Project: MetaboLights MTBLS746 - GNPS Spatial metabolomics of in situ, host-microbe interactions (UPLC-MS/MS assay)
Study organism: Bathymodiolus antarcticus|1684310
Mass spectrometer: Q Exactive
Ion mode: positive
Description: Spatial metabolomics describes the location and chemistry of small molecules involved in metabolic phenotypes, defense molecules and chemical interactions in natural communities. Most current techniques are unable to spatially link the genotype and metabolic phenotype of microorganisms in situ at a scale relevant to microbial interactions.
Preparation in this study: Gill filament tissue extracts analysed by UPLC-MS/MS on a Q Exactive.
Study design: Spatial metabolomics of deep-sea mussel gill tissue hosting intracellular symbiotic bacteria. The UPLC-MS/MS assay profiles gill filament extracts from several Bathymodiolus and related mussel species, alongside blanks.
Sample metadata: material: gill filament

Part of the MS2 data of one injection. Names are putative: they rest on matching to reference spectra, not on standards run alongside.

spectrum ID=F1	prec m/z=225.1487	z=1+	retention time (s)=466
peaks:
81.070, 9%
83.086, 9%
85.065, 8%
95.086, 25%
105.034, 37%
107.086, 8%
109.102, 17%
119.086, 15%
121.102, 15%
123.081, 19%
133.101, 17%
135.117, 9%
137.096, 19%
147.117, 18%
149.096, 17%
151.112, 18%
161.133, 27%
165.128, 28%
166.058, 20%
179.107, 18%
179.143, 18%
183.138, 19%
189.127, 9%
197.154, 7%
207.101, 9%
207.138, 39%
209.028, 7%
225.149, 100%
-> Composition C13H21O3+; not identified further.
Fragment ions: 225.149 C13H21O3+ (precursor); 207.138 C13H19O2+ (H2O lost); 197.154 C12H21O2+ (CO lost); 189.127 C13H17O+ (2 H2O lost); 183.138 C11H19O2+ (C2H2O lost); 179.143 C12H19O+ (CH2O2 lost); 179.107 C11H15O2+ (C2H6O lost); 165.128 C11H17O+ (C2H4O2 lost); 161.133 C12H17+ (CH2O2 + H2O lost); 151.112 C10H15O+ (C3H6O2 lost); 149.096 C10H13O+ (C3H8O2 lost); 147.117 C11H15+ (C2H6O3 lost); 137.096 C9H13O+ (C4H8O2 lost); 135.117 C10H15+ (C3H6O3 lost); 133.101 C10H13+ (C3H8O3 lost); 123.081 C8H11O+; 121.102 C9H13+; 119.086 C9H11+; 109.102 C8H13+; 107.086 C8H11+; 105.034 C7H5O+; 95.086 C7H11+; 85.065 C5H9O+; 83.086 C6H11+; 81.070 C6H9+

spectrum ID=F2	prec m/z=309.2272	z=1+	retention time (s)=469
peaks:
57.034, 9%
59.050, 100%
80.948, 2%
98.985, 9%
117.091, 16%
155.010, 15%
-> C15H33O6+; most likely C15H32O6 as [M+H]+. No structure assigned. Class: Organooxygen compounds.
Fragment ions: 117.091 C6H13O2+; 59.050 C3H7O+; 57.034 C3H5O+
Chance of each structure for C15H32O6 [M+H]+: PPG (5), CC(O)COC(C)COC(C)COC(C)COC(C)CO (30%); CC(O)COCC(C)OC(C)COCC(C)OC(C)CO (5%); CC(O)COC(C)COCC(C)OCC(C)OCC(C)O (3%); other (62%)

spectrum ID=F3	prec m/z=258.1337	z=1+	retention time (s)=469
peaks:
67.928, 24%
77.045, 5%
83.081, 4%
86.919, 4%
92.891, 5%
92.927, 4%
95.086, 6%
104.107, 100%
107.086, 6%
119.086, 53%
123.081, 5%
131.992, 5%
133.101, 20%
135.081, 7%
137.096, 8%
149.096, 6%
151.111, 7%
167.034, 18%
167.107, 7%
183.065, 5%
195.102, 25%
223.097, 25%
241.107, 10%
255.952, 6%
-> Composition C12H20NO5+; not identified further.
Fragment ions: 241.107 C12H17O5+ (NH3 lost); 223.097 C12H15O4+ (H2O + NH3 lost); 195.102 C11H15O3+ (CH5NO2 lost); 183.065 C9H11O4+ (C3H9NO lost); 167.107 C10H15O2+ (C2H5NO3 lost); 151.111 C10H15O+; 149.096 C10H13O+; 137.096 C9H13O+; 135.081 C9H11O+; 133.101 C10H13+; 123.081 C8H11O+; 119.086 C9H11+; 107.086 C8H11+; 95.086 C7H11+

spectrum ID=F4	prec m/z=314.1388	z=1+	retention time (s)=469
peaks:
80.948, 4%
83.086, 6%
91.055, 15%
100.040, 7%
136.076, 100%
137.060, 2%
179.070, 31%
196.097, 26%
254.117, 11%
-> C18H20NO4+; most likely C18H19NO4 as [M+H]+. No structure assigned. Class: Carboxylic acids and derivatives.
Fragment ions: 254.117 C16H16NO2+ (C2H4O2 lost); 196.097 C10H14NO3+; 179.070 C10H11O3+; 136.076 C8H10NO+; 100.040 C4H6NO2+; 91.055 C7H7+; 83.086 C6H11+
Chance of each structure for C18H19NO4 [M+H]+: COC(=O)C(Cc1ccc(O)cc1)NC(=O)Cc1ccccc1 (48%); other (52%)

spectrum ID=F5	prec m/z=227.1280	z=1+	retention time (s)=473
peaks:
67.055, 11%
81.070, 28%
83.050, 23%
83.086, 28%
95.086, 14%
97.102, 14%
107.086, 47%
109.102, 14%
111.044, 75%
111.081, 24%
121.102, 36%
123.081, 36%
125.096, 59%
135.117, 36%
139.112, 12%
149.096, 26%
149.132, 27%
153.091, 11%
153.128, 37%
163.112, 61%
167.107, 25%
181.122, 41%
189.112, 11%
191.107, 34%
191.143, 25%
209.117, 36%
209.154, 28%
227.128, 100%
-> C12H19O4+; most likely C12H18O4 as [M+H]+. No structure assigned.
Fragment ions: 227.128 C12H19O4+ (precursor); 209.117 C12H17O3+ (H2O lost); 191.107 C12H15O2+ (2 H2O lost); 189.112 C9H17O4+ (C3H2 lost); 181.122 C11H17O2+ (CH2O2 lost); 167.107 C10H15O2+ (C2H4O2 lost); 163.112 C11H15O+ (CH2O2 + H2O lost); 153.128 C10H17O+ (C2H2O3 lost); 153.091 C9H13O2+ (C3H6O2 lost); 149.132 C11H17+ (CH2O4 lost); 149.096 C10H13O+ (C2H6O3 lost); 139.112 C9H15O+ (C3H4O3 lost); 135.117 C10H15+ (C2H4O4 lost); 125.096 C8H13O+; 123.081 C8H11O+; 121.102 C9H13+; 111.081 C7H11O+; 111.044 C6H7O2+; 109.102 C8H13+; 107.086 C8H11+; 97.102 C7H13+; 95.086 C7H11+; 83.086 C6H11+; 83.050 C5H7O+; 81.070 C6H9+; 67.055 C5H7+

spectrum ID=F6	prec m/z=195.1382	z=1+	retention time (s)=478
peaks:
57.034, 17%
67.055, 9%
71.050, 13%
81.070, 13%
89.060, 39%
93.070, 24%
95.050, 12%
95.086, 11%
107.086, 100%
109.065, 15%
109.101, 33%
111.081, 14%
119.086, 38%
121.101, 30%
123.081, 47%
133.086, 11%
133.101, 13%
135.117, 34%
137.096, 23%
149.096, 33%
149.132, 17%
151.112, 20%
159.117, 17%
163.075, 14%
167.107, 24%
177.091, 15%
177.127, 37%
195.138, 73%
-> Composition C12H19O2+; not identified further.
Fragment ions: 195.138 C12H19O2+ (precursor); 177.127 C12H17O+ (H2O lost); 167.107 C10H15O2+ (C2H4 lost); 159.117 C12H15+ (2 H2O lost); 151.112 C10H15O+ (C2H4O lost); 149.132 C11H17+ (CH2O2 lost); 149.096 C10H13O+ (C2H6O lost); 137.096 C9H13O+ (C3H6O lost); 135.117 C10H15+ (C2H4O2 lost); 133.101 C10H13+ (C2H6O2 lost); 123.081 C8H11O+ (C4H8O lost); 121.101 C9H13+ (C3H6O2 lost); 119.086 C9H11+ (C3H8O2 lost); 111.081 C7H11O+ (C5H8O lost); 109.101 C8H13+ (C4H6O2 lost); 109.065 C7H9O+ (C5H10O lost); 107.086 C8H11+ (C4H8O2 lost); 95.086 C7H11+; 95.050 C6H7O+; 93.070 C7H9+; 81.070 C6H9+; 71.050 C4H7O+; 67.055 C5H7+; 57.034 C3H5O+

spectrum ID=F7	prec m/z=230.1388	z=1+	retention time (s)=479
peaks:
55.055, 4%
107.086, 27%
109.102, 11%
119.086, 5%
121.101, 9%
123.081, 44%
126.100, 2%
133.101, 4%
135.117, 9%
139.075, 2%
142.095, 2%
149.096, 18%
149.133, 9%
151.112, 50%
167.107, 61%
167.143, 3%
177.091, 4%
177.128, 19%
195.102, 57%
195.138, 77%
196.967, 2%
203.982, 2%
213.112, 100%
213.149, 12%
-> C11H20NO4+; most likely C11H16O4 as [M+NH4]+. No structure assigned.
Fragment ions: 213.112 C11H17O4+ (NH3 lost); 195.102 C11H15O3+ (H2O + NH3 lost); 177.091 C11H13O2+ (2 H2O + NH3 lost); 167.107 C10H15O2+ (CH5NO2 lost); 151.112 C10H15O+ (CH5NO3 lost); 149.096 C10H13O+ (CH7NO3 lost); 135.117 C10H15+ (CH5NO4 lost); 123.081 C8H11O+; 121.101 C9H13+; 119.086 C9H11+; 109.102 C8H13+; 107.086 C8H11+; 55.055 C4H7+

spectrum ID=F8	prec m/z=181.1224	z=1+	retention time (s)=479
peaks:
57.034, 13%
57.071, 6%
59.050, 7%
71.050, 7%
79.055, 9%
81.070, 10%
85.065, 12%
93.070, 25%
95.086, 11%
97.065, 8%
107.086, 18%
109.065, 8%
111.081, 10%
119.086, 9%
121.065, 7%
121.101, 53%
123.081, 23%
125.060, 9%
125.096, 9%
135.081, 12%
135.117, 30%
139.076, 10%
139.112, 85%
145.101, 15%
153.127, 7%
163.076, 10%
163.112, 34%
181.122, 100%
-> Composition C11H17O2+; not identified further.
Fragment ions: 181.122 C11H17O2+ (precursor); 163.112 C11H15O+ (H2O lost); 153.127 C10H17O+ (CO lost); 145.101 C11H13+ (2 H2O lost); 139.112 C9H15O+ (C2H2O lost); 139.076 C8H11O2+ (C3H6 lost); 135.117 C10H15+ (CH2O2 lost); 135.081 C9H11O+ (C2H6O lost); 125.096 C8H13O+ (C3H4O lost); 125.060 C7H9O2+ (C4H8 lost); 123.081 C8H11O+ (C3H6O lost); 121.101 C9H13+ (C2H4O2 lost); 121.065 C8H9O+ (C3H8O lost); 119.086 C9H11+ (C2H6O2 lost); 111.081 C7H11O+ (C4H6O lost); 109.065 C7H9O+ (C4H8O lost); 107.086 C8H11+ (C3H6O2 lost); 97.065 C6H9O+ (C5H8O lost); 95.086 C7H11+ (C4H6O2 lost); 93.070 C7H9+ (C4H8O2 lost); 85.065 C5H9O+ (C6H8O lost); 81.070 C6H9+; 79.055 C6H7+; 71.050 C4H7O+; 59.050 C3H7O+; 57.071 C4H9+; 57.034 C3H5O+

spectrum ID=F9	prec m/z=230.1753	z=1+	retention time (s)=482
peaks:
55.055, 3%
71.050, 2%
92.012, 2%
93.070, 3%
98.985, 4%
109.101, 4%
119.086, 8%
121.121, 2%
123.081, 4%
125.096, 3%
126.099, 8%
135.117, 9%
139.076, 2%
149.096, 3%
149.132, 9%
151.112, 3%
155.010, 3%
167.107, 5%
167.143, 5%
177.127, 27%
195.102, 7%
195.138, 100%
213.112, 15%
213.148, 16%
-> C12H24NO3+; most likely C12H20O3 as [M+NH4]+. No structure assigned.
Fragment ions: 213.148 C12H21O3+ (NH3 lost); 195.138 C12H19O2+ (H2O + NH3 lost); 177.127 C12H17O+ (2 H2O + NH3 lost); 167.143 C11H19O+ (CH5NO2 lost); 167.107 C10H15O2+ (C2H9NO lost); 149.132 C11H17+ (CH7NO3 lost); 135.117 C10H15+ (C2H9NO3 lost); 123.081 C8H11O+; 119.086 C9H11+

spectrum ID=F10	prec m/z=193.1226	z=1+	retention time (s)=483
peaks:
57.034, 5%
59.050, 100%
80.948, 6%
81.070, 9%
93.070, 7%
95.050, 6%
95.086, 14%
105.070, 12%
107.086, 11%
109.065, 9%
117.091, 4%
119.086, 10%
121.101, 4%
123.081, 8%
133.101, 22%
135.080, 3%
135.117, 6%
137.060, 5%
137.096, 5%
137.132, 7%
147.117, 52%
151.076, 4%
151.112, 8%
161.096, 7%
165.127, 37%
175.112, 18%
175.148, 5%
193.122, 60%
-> Composition C12H17O2+; not identified further.
Fragment ions: 193.122 C12H17O2+ (precursor); 175.112 C12H15O+ (H2O lost); 165.127 C11H17O+ (CO lost); 161.096 C11H13O+ (CH4O lost); 151.112 C10H15O+ (C2H2O lost); 151.076 C9H11O2+ (C3H6 lost); 147.117 C11H15+ (CH2O2 lost); 137.132 C10H17+ (C2O2 lost); 137.096 C9H13O+ (C3H4O lost); 137.060 C8H9O2+ (C4H8 lost); 135.117 C10H15+ (C2H2O2 lost); 133.101 C10H13+ (C2H4O2 lost); 123.081 C8H11O+ (C4H6O lost); 121.101 C9H13+ (C3H4O2 lost); 119.086 C9H11+ (C3H6O2 lost); 117.091 C6H13O2+ (C6H4 lost); 109.065 C7H9O+ (C5H8O lost); 107.086 C8H11+ (C4H6O2 lost); 105.070 C8H9+ (C4H8O2 lost); 95.086 C7H11+ (C5H6O2 lost); 95.050 C6H7O+ (C6H10O lost); 93.070 C7H9+; 81.070 C6H9+; 59.050 C3H7O+; 57.034 C3H5O+

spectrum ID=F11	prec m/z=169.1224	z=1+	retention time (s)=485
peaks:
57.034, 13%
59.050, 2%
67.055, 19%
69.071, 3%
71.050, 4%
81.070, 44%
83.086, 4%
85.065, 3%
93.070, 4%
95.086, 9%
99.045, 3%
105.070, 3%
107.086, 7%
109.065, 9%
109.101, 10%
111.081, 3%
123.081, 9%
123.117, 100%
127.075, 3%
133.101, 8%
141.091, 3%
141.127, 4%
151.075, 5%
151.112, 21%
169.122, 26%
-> Composition C10H17O2+; not identified further.
Fragment ions: 169.122 C10H17O2+ (precursor); 151.112 C10H15O+ (H2O lost); 133.101 C10H13+ (2 H2O lost); 123.117 C9H15+ (CH2O2 lost); 123.081 C8H11O+ (C2H6O lost); 109.101 C8H13+ (C2H4O2 lost); 109.065 C7H9O+ (C3H8O lost); 107.086 C8H11+ (C2H6O2 lost); 95.086 C7H11+ (C3H6O2 lost); 93.070 C7H9+ (C3H8O2 lost); 81.070 C6H9+ (C4H8O2 lost); 71.050 C4H7O+ (C6H10O lost); 67.055 C5H7+; 57.034 C3H5O+

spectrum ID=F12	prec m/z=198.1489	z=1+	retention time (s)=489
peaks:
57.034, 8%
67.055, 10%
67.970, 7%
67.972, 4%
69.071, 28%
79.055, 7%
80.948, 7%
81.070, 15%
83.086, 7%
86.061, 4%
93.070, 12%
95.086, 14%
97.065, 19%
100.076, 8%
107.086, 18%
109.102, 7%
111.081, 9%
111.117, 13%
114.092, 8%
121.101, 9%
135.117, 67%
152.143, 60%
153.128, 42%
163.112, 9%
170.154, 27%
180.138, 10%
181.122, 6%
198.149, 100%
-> Composition C11H20NO2+; not identified further.
Fragment ions: 198.149 C11H20NO2+ (precursor); 181.122 C11H17O2+ (NH3 lost); 180.138 C11H18NO+ (H2O lost); 170.154 C10H20NO+ (CO lost); 163.112 C11H15O+ (H2O + NH3 lost); 153.128 C10H17O+ (CH3NO lost); 152.143 C10H18N+ (CH2O2 lost); 135.117 C10H15+ (CH5NO2 lost); 121.101 C9H13+ (C2H7NO2 lost); 114.092 C6H12NO+ (C5H8O lost); 111.117 C8H15+ (C3H5NO2 lost); 111.081 C7H11O+ (C4H9NO lost); 109.102 C8H13+ (C3H7NO2 lost); 107.086 C8H11+ (C3H9NO2 lost); 100.076 C5H10NO+ (C6H10O lost); 97.065 C6H9O+; 95.086 C7H11+; 93.070 C7H9+; 86.061 C4H8NO+; 83.086 C6H11+; 81.070 C6H9+; 79.055 C6H7+; 69.071 C5H9+; 67.055 C5H7+; 57.034 C3H5O+

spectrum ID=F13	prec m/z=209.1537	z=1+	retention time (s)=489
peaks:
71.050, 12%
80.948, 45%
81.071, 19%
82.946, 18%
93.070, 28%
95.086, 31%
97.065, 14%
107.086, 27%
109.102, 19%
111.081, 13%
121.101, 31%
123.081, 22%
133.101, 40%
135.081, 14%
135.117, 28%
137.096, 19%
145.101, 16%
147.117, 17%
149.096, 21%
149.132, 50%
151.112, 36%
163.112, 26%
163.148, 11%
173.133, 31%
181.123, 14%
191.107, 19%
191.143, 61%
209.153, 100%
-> Composition C13H21O2+; not identified further.
Fragment ions: 209.153 C13H21O2+ (precursor); 191.143 C13H19O+ (H2O lost); 181.123 C11H17O2+ (C2H4 lost); 173.133 C13H17+ (2 H2O lost); 163.148 C12H19+ (CH2O2 lost); 163.112 C11H15O+ (C2H6O lost); 151.112 C10H15O+ (C3H6O lost); 149.132 C11H17+ (C2H4O2 lost); 149.096 C10H13O+ (C3H8O lost); 147.117 C11H15+ (C2H6O2 lost); 145.101 C11H13+ (C2H8O2 lost); 137.096 C9H13O+ (C4H8O lost); 135.117 C10H15+ (C3H6O2 lost); 135.081 C9H11O+ (C4H10O lost); 133.101 C10H13+ (C3H8O2 lost); 123.081 C8H11O+ (C5H10O lost); 121.101 C9H13+ (C4H8O2 lost); 111.081 C7H11O+ (C6H10O lost); 109.102 C8H13+; 107.086 C8H11+; 97.065 C6H9O+; 95.086 C7H11+; 93.070 C7H9+; 81.071 C6H9+; 71.050 C4H7O+
Chance of each structure for C13H20O2 [M+H]+: CC(=O)C=CC12OC1(C)CCCC2(C)C (11%); 3,3,5-trimethyl-4-[(E)-3-oxobut-1-enyl]cyclohexan-1-one, CC(=O)C=CC1C(C)CC(=O)CC1(C)C (3%); other (86%)

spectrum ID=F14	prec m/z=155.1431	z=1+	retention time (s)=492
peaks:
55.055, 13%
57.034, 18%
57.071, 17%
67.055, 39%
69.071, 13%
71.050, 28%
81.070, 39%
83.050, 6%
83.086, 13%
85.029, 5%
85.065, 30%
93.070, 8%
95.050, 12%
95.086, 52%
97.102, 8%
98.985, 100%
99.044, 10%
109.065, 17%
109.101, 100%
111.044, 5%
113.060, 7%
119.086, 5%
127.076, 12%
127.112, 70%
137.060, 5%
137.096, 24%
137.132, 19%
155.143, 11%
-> C10H19O+; most likely C10H18O as [M+H]+. No structure assigned.
Fragment ions: 155.143 C10H19O+ (precursor); 137.132 C10H17+ (H2O lost); 127.112 C8H15O+ (C2H4 lost); 109.101 C8H13+ (C2H6O lost); 97.102 C7H13+ (C3H6O lost); 95.086 C7H11+ (C3H8O lost); 93.070 C7H9+ (C3H10O lost); 85.065 C5H9O+ (C5H10 lost); 83.086 C6H11+ (C4H8O lost); 83.050 C5H7O+ (C5H12 lost); 81.070 C6H9+ (C4H10O lost); 71.050 C4H7O+ (C6H12 lost); 69.071 C5H9+ (C5H10O lost); 67.055 C5H7+ (C5H12O lost); 57.071 C4H9+ (C6H10O lost); 57.034 C3H5O+ (C7H14 lost); 55.055 C4H7+

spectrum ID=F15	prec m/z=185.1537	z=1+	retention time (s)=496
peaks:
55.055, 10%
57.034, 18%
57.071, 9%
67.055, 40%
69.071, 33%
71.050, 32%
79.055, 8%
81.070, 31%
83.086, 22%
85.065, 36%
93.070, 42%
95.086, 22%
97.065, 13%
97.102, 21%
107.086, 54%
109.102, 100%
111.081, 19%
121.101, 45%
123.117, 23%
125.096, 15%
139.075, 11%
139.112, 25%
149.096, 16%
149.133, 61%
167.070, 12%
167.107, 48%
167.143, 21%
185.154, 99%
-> C11H21O2+; most likely C11H20O2 as [M+H]+. No structure assigned.
Fragment ions: 185.154 C11H21O2+ (precursor); 167.143 C11H19O+ (H2O lost); 149.133 C11H17+ (2 H2O lost); 139.112 C9H15O+ (C2H6O lost); 125.096 C8H13O+ (C3H8O lost); 123.117 C9H15+ (C2H6O2 lost); 121.101 C9H13+ (C2H8O2 lost); 111.081 C7H11O+ (C4H10O lost); 109.102 C8H13+ (C3H8O2 lost); 107.086 C8H11+ (C3H10O2 lost); 97.102 C7H13+ (C4H8O2 lost); 97.065 C6H9O+ (C5H12O lost); 95.086 C7H11+ (C4H10O2 lost); 93.070 C7H9+ (C4H12O2 lost); 85.065 C5H9O+; 83.086 C6H11+; 81.070 C6H9+; 79.055 C6H7+; 71.050 C4H7O+; 69.071 C5H9+; 67.055 C5H7+; 57.071 C4H9+; 57.034 C3H5O+; 55.055 C4H7+

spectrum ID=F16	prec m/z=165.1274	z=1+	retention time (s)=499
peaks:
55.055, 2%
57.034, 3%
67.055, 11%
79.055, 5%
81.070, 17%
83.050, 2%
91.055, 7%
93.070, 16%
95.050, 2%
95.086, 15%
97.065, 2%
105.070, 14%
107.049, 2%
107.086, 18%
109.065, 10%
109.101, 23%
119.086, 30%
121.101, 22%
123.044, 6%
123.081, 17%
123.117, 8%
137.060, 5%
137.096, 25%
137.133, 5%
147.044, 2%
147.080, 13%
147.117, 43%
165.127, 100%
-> Composition C11H17O+; not identified further. Class: Organooxygen compounds.
Fragment ions: 165.127 C11H17O+ (precursor); 147.117 C11H15+ (H2O lost); 137.133 C10H17+ (CO lost); 137.096 C9H13O+ (C2H4 lost); 123.117 C9H15+ (C2H2O lost); 123.081 C8H11O+ (C3H6 lost); 121.101 C9H13+ (C2H4O lost); 119.086 C9H11+ (C2H6O lost); 109.101 C8H13+ (C3H4O lost); 109.065 C7H9O+ (C4H8 lost); 107.086 C8H11+ (C3H6O lost); 105.070 C8H9+ (C3H8O lost); 97.065 C6H9O+ (C5H8 lost); 95.086 C7H11+ (C4H6O lost); 95.050 C6H7O+ (C5H10 lost); 93.070 C7H9+ (C4H8O lost); 91.055 C7H7+ (C4H10O lost); 83.050 C5H7O+ (C6H10 lost); 81.070 C6H9+ (C5H8O lost); 79.055 C6H7+ (C5H10O lost); 67.055 C5H7+ (C6H10O lost); 57.034 C3H5O+

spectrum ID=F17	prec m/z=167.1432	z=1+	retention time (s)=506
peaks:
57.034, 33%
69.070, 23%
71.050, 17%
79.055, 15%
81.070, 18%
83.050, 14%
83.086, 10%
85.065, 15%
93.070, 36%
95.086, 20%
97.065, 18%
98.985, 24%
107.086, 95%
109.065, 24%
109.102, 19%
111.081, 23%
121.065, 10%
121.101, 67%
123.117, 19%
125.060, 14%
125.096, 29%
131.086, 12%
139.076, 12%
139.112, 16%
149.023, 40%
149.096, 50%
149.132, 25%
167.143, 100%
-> Composition C11H19O+; not identified further.
Fragment ions: 167.143 C11H19O+ (precursor); 149.132 C11H17+ (H2O lost); 139.112 C9H15O+ (C2H4 lost); 125.096 C8H13O+ (C3H6 lost); 123.117 C9H15+ (C2H4O lost); 121.101 C9H13+ (C2H6O lost); 111.081 C7H11O+ (C4H8 lost); 109.102 C8H13+ (C3H6O lost); 109.065 C7H9O+ (C4H10 lost); 107.086 C8H11+ (C3H8O lost); 97.065 C6H9O+ (C5H10 lost); 95.086 C7H11+ (C4H8O lost); 93.070 C7H9+ (C4H10O lost); 85.065 C5H9O+ (C6H10 lost); 83.086 C6H11+ (C5H8O lost); 83.050 C5H7O+ (C6H12 lost); 81.070 C6H9+ (C5H10O lost); 79.055 C6H7+ (C5H12O lost); 71.050 C4H7O+ (C7H12 lost); 69.070 C5H9+ (C6H10O lost); 57.034 C3H5O+

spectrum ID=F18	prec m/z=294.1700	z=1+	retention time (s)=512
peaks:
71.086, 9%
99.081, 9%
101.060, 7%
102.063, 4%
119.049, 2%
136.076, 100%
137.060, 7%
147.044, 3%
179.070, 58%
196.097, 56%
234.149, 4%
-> Composition C16H24NO4+; not identified further. Class: Carboxylic acids and derivatives.
Fragment ions: 234.149 C14H20NO2+ (C2H4O2 lost); 196.097 C10H14NO3+ (C6H10O lost); 179.070 C10H11O3+; 137.060 C8H9O2+; 136.076 C8H10NO+; 101.060 C5H9O2+; 99.081 C6H11O+; 71.086 C5H11+

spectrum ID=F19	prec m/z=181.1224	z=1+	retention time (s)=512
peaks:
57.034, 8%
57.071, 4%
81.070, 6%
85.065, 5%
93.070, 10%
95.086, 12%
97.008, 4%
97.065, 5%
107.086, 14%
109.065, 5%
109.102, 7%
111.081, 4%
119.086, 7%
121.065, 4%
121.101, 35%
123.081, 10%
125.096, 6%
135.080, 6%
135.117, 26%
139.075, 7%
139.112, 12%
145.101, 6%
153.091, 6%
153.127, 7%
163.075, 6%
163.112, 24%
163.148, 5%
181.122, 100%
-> C11H16O2, [M+H]+: Dihydroactinidiolide or an isomer (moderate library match). CC1(C)CCCC2(C)OC(=O)C=C12. Belongs to Organoheterocyclic compounds > Benzofurans.
Fragment ions: 181.122 C11H17O2+ (precursor); 163.112 C11H15O+ (H2O lost); 153.127 C10H17O+ (CO lost); 145.101 C11H13+ (2 H2O lost); 139.075 C8H11O2+ (C3H6 lost); 135.117 C10H15+ (CH2O2 lost); 123.081 C8H11O+ (C3H6O lost); 121.101 C9H13+ (C2H4O2 lost); 121.065 C8H9O+ (C3H8O lost); 119.086 C9H11+ (C2H6O2 lost); 109.102 C8H13+ (C3H4O2 lost); 107.086 C8H11+ (C3H6O2 lost); 97.065 C6H9O+ (C5H8O lost); 95.086 C7H11+ (C4H6O2 lost); 93.070 C7H9+ (C4H8O2 lost); 81.070 C6H9+; 57.071 C4H9+

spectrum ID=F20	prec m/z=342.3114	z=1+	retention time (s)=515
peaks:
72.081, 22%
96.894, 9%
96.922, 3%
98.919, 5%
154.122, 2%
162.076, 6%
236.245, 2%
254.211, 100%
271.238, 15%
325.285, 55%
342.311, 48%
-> C19H40N3O2+; most likely C19H39N3O2 as [M+H]+. No structure assigned.
Fragment ions: 342.311 C19H40N3O2+ (precursor); 325.285 C19H37N2O2+ (NH3 lost); 271.238 C15H31N2O2+ (C4H9N lost); 254.211 C15H28NO2+ (C4H12N2 lost); 72.081 C4H10N+

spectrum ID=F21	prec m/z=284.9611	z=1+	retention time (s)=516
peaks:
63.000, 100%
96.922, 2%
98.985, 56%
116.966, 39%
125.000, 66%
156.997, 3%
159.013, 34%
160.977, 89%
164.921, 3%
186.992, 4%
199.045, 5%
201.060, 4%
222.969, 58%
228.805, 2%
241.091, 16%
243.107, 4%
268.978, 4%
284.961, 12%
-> Tentative: Tris(2-chloroethyl) phosphate (C6H12Cl3O4P, [M+H]+), O=P(OCCCl)(OCCCl)OCCCl, or a close isomer. Class: Organic phosphoric acids and derivatives.
Fragment ions: 284.961 C6H13Cl3O4P+ (precursor); 222.969 C4H10Cl2O4P+ (C2H3Cl lost)

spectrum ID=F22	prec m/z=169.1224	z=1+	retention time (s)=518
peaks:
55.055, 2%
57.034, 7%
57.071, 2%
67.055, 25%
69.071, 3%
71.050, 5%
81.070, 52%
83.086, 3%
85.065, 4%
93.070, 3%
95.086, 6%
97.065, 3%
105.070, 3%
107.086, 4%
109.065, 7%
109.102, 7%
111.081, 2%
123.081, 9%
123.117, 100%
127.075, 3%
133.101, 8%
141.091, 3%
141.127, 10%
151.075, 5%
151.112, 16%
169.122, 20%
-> Composition C10H17O2+; not identified further.
Fragment ions: 169.122 C10H17O2+ (precursor); 151.112 C10H15O+ (H2O lost); 141.127 C9H17O+ (CO lost); 133.101 C10H13+ (2 H2O lost); 123.117 C9H15+ (CH2O2 lost); 123.081 C8H11O+ (C2H6O lost); 109.102 C8H13+ (C2H4O2 lost); 109.065 C7H9O+ (C3H8O lost); 107.086 C8H11+ (C2H6O2 lost); 95.086 C7H11+ (C3H6O2 lost); 85.065 C5H9O+ (C5H8O lost); 81.070 C6H9+ (C4H8O2 lost); 71.050 C4H7O+ (C6H10O lost); 67.055 C5H7+; 57.034 C3H5O+
